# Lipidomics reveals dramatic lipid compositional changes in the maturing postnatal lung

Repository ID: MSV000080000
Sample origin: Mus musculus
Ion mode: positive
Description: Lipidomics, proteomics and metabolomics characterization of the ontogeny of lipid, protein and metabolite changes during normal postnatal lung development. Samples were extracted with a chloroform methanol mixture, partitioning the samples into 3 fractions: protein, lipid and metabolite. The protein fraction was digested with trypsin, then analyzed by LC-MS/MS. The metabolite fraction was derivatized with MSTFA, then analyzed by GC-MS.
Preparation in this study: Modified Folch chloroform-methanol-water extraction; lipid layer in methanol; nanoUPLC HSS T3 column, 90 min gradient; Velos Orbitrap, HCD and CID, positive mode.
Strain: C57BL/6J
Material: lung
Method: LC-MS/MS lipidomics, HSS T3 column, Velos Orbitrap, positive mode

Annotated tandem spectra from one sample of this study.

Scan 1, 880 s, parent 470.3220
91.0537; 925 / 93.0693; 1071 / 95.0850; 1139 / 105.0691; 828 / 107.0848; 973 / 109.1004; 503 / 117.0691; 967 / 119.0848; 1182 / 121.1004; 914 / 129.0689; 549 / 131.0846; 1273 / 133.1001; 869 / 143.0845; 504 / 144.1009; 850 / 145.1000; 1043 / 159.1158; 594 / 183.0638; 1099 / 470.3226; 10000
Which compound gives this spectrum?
Level 4: C29H44NO4+.
Annotated peaks: m/z 91.0537 C7H7+ | m/z 93.0693 C7H9+ | m/z 95.0850 C7H11+ | m/z 105.0691 C8H9+ | m/z 107.0848 C8H11+ | m/z 109.1004 C8H13+ | m/z 117.0691 C9H9+ | m/z 119.0848 C9H11+ | m/z 121.1004 C9H13+ | m/z 129.0689 C10H9+ | m/z 131.0846 C10H11+ | m/z 133.1001 C10H13+ | m/z 143.0845 C11H11+ | m/z 144.1009 C7H14NO2+ | m/z 145.1000 C11H13+ | m/z 159.1158 C12H15+ | m/z 183.0638 C9H11O4+ | m/z 470.3226 precursor

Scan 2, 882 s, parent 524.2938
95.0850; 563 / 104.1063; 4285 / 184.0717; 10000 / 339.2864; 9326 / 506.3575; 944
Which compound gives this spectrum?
[M+H]+ of LPS 18:1, C24H46NO9P.
Annotated peaks: m/z 95.0850 C7H11+ | m/z 104.1063 C5H14NO+ | m/z 184.0717 C5H15NO4P+ | m/z 339.2864 C21H39O3+

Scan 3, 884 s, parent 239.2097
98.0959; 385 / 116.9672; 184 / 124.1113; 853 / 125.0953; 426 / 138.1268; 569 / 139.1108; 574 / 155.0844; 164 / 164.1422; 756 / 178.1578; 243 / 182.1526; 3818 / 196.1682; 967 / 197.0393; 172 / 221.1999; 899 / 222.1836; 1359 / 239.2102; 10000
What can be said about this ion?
Likely formula C14H26N2O ([M+H]+, ion C14H27N2O+).
Annotated peaks: m/z 98.0959 C6H12N+ | m/z 124.1113 C8H14N+ | m/z 125.0953 C8H13O+ | m/z 138.1268 C9H16N+ | m/z 139.1108 C9H15O+ | m/z 164.1422 C11H18N+ (loss of C3H9NO) | m/z 178.1578 C12H20N+ (loss of C2H7NO) | m/z 182.1526 C11H20NO+ (loss of C3H7N) | m/z 196.1682 C12H22NO+ (loss of C2H5N) | m/z 221.1999 C14H25N2+ (loss of H2O) | m/z 222.1836 C14H24NO+ (loss of NH3) | m/z 239.2102 precursor
